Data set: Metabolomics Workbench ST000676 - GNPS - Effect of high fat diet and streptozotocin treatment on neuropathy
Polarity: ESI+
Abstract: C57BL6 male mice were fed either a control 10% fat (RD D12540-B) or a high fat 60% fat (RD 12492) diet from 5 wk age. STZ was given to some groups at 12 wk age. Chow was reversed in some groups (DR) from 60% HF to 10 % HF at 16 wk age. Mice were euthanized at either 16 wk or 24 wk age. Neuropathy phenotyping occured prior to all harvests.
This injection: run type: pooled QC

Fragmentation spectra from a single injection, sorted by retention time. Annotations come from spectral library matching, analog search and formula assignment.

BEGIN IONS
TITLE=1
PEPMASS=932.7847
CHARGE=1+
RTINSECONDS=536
277.218 1
489.354 1
491.373 2 C30H51O5+
493.391 2
533.422 2 C33H57O5+
578.521 1
579.525 1
603.533 12 C39H71O4+
613.481 6
615.494 19 C39H67O5+
617.514 3 C39H69O5+
641.510 2
773.624 12 C48H85O7+ (loss of C9H21NO)
797.661 1
879.743 6 C57H99O6+ (loss of 2 H2O + NH3)
897.749 27 C57H101O7+ (loss of H2O + NH3)
915.713 3
932.788 100 C57H106NO8+ (precursor)
END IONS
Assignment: Ion formula probably C57H106NO8+.

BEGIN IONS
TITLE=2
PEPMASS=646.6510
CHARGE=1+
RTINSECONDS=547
147.116 1
161.133 1
175.144 1
252.270 1
264.268 9 C18H34N+
266.288 3
277.213 1
278.284 35 C19H36N+
282.280 1
292.298 2 C20H38N+
296.295 5 C19H38NO+
367.333 1
368.339 2
369.352 12
370.355 20
616.634 3
628.641 10 C43H82NO+ (loss of H2O)
646.651 100 C43H84NO2+ (precursor)
END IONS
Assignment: Likely formula C43H85NO3 ([M+H-H2O]+, ion C43H84NO2+). Class: Sphingolipids. Confidence 0.97.

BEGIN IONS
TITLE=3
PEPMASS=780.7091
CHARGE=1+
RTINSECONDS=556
88.113 18
223.048 3
495.446 3
507.411 5
521.455 9 C33H61O4+
523.471 6 C33H63O4+
549.487 45 C35H65O4+
551.519 4
577.516 100 C37H69O4+
597.481 4
640.629 12
679.576 3
679.616 6
721.487 6
727.618 3
745.621 24
763.638 9
763.663 4
END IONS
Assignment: Ion formula probably C48H94NO6+.

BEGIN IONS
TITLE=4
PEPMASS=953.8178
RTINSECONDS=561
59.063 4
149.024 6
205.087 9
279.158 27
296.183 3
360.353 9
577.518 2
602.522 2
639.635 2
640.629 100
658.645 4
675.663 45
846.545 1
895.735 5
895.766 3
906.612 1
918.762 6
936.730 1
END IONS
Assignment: Unknown.

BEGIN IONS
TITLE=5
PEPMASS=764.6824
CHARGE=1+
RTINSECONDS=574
102.128 1
237.225 1
465.394 19 C29H53O4+
467.409 14 C29H55O4+
491.410 3 C31H55O4+
493.424 28 C31H57O4+
519.441 18 C33H59O4+
521.456 16 C33H61O4+
547.472 30 C35H63O4+
549.488 1 C35H65O4+
575.504 10 C37H67O4+ (loss of C10H23NO2)
579.537 2
603.529 1
747.646 2
762.248 1
764.676 100 C47H90NO6+ (precursor)
END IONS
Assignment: [M+NH4]+ of C47H86O6. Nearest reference: TG 44:2; the fit is partial. Only the total of carbons and double bonds is known. Belongs to triacylglycerol.

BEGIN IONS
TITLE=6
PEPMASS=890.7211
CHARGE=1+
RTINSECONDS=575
261.220 2
279.232 3
569.452 2
571.471 8 C37H63O4+
575.503 23 C37H67O4+
577.519 59 C37H69O4+
579.528 2
589.484 3
591.500 100 C37H67O5+
593.511 24 C37H69O5+
595.469 13 C39H63O4+
597.489 9 C39H65O4+
603.535 23 C39H71O4+
617.514 94 C39H69O5+
619.529 4 C39H71O5+
855.740 7
873.749 44
END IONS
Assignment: Ion formula probably C57H96NO6+.

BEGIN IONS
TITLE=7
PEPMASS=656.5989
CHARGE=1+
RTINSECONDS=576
135.117 2
147.116 2
161.131 2
215.179 1
217.192 2
257.225 2
271.226 5 C16H31O3+
287.272 1
309.052 1
369.352 100 C27H45+
383.321 1
439.384 3
591.374 1
591.403 2
621.420 2
639.437 2
639.572 13 C43H75O3+ (loss of NH3)
656.593 28 C43H78NO3+ (precursor)
END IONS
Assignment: Ion formula probably C43H78NO3+. Class: Steroids and steroid derivatives. Confidence 0.80.

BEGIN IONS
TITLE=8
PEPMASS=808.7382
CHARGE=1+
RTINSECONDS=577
88.113 27
184.073 8
495.435 4
521.456 6 C33H61O4+
523.470 19 C33H63O4+
535.441 6
537.468 3
549.484 19 C35H65O4+
551.501 16 C35H67O4+
577.520 100 C37H69O4+
578.524 4
603.524 4
625.523 8
749.513 8
773.618 4
773.643 3
791.652 3
791.677 7
END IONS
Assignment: Composition C50H98NO6+; not identified further. Class: Glycerolipids. Confidence 0.96.
